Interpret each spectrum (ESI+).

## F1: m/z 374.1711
214.0976 52 <C12H12N3O+>, 215.1015 7, 227.1054 5, 228.1132 11 <C13H14N3O+>, 265.0974 4, 268.1083 9 <C15H14N3O2+>, 287.1265 48, 288.1311 10, 300.1343 100 <C16H18N3O3+ (loss of C3H6O2)>, 301.1390 23, 314.1498 5 <C17H20N3O3+ (loss of C2H4O2)>, 342.1448 22 <C18H20N3O4+ (loss of CH4O)>, 343.1506 4, 374.1706 59 <precursor>
Assignment: Ion C19H24N3O5+, likely [M+H]+ of C19H23N3O5; structure open. Eluted at 6.0 min.

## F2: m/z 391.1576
333.1520 44 <C13H26NaO8+ (loss of C2H2O2)>, 334.1555 6, 391.1570 100 <precursor>
Assignment: Ion C15H28NaO10+, likely [M+Na]+ of C15H28O10; structure open. Eluted at 6.0 min.
Chance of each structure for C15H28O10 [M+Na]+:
COC(=O)COCCOCCOCCOCCOCCOCC(=O)O: 0.43
other: 0.57

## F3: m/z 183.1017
71.0499 4 <C4H7O+>, 83.0489 11 <C5H7O+>, 95.0852 21 <C7H11+ (loss of C3H4O3)>, 99.0437 33 <C5H7O2+ (loss of C5H8O)>, 109.0647 4, 109.1009 33 <C8H13+ (loss of C2H2O3)>, 123.0440 3, 123.0802 11 <C8H11O+ (loss of C2H4O2)>, 127.0388 54 <C6H7O3+ (loss of C4H8)>, 137.0959 100 <C9H13O+ (loss of CH2O2)>, 141.0910 4, 155.0853 9, 165.0907 10 <C10H13O2+ (loss of H2O)>, 183.1004 96 <precursor>
Assignment: Composition C10H15O3+; not identified further. Eluted at 6.2 min.

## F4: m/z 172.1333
55.0540 1, 83.0853 11 <C6H11+ (loss of C3H7NO2)>, 90.0547 37 <C3H8NO2+ (loss of C6H10)>, 126.1276 11 <C8H16N+ (loss of CH2O2)>, 154.1227 2 <C9H16NO+ (loss of H2O)>, 172.1331 100 <precursor>
Assignment: Ion C9H18NO2+, likely [M+H]+ of C9H17NO2; structure open. Likely class: Carboxylic acids and derivatives. Eluted at 6.3 min.
Chance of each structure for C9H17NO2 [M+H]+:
N-cyclohexyl-2-hydroxypropanamide, CC(O)C(=O)NC1CCCCC1: 0.30
other: 0.70

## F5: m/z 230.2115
69.0696 5 <C5H9+>, 81.0696 12 <C6H9+>, 83.0852 12 <C6H11+>, 95.0853 33 <C7H11+>, 97.1009 5 <C7H13+>, 109.1010 22 <C8H13+>, 121.1011 8 <C9H13+>, 135.1167 5 <C10H15+ (loss of C3H13NO2)>, 182.1902 100 <C12H24N+ (loss of CH4O2)>, 184.1330 12, 194.1900 8 <C13H24N+ (loss of 2 H2O)>, 200.2008 40 <C12H26NO+ (loss of CH2O)>, 212.2007 34 <C13H26NO+ (loss of H2O)>, 230.2114 11 <precursor>
Assignment: Ion C13H28NO2+, likely [M+H]+ of C13H27NO2; structure open. Eluted at 6.3 min.

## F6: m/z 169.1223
69.0332 6 <C4H5O+>, 71.0489 5 <C4H7O+ (loss of C6H10O)>, 81.0696 10 <C6H9+ (loss of C4H8O2)>, 85.0645 30 <C5H9O+ (loss of C5H8O)>, 109.0646 13 <C7H9O+ (loss of C3H8O)>, 109.1010 28 <C8H13+ (loss of C2H4O2)>, 111.0802 6 <C7H11O+ (loss of C3H6O)>, 113.0595 10 <C6H9O2+ (loss of C4H8)>, 121.1010 10 <C9H13+ (loss of CH4O2)>, 123.0804 5 <C8H11O+ (loss of C2H6O)>, 123.1166 42 <C9H15+ (loss of CH2O2)>, 139.1116 15 <C9H15O+ (loss of CH2O)>, 151.1116 22 <C10H15O+ (loss of H2O)>, 169.1221 100 <precursor>
Assignment: Composition C10H17O2+; not identified further. Eluted at 6.3 min.

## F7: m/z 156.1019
72.0441 1 <C3H6NO+ (loss of C5H8O)>, 72.0805 1, 74.0962 1, 100.0391 2 <C4H6NO2+ (loss of C4H8)>, 100.0754 6 <C5H10NO+ (loss of C3H4O)>, 128.0705 12 <C6H10NO2+ (loss of C2H4)>, 128.1069 26 <C7H14NO+ (loss of CO)>, 156.1018 100 <precursor>
Assignment: Composition C8H14NO2+; not identified further. Eluted at 6.3 min.

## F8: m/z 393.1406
69.0332 4, 81.0332 2, 99.0438 5 <C5H7O2+>, 234.0872 2, 259.0822 100 <C12H11N4O3+>, 260.0857 11, 375.1286 7 <C17H19N4O6+ (loss of H2O)>, 393.1400 22 <precursor>
Assignment: Ion C17H21N4O7+, likely [M+H]+ of C17H20N4O7; structure open. Likely class: Pteridines and derivatives. Eluted at 6.4 min.
Chance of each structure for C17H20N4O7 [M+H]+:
Cc1cc2nc3c(=O)[nH]c(=O)nc-3n(CC(O)C(O)C(O)CO)c2cc1CO: 0.19
Riboflavol, Cc1cc2nc3c(=O)n(O)c(=O)nc-3n(CC(O)C(O)C(O)CO)c2cc1C: 0.16
Cc1cc2c(nc3c(=O)[nH]c(=O)nc-3n2CC(O)C(O)C(O)CO)c(O)c1C (in silico): 0.09
Cc1cc2c(cc1C)[n+]([O-])c1c(=O)[nH]c(=O)nc-1n2CC(O)C(O)C(O)CO: 0.05
Cc1cc2nc3c(=O)[nH]c(=O)nc-3n(CC(O)C(O)C(O)CO)c2c(O)c1C (in silico): 0.04
other: 0.47

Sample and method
Organism or sample type: Ostreopsis
Instrument: LTQ Orbitrap Elite
Sample metadata: material: culture supernatant; extract: PPL solid phase extraction at pH 2
Title: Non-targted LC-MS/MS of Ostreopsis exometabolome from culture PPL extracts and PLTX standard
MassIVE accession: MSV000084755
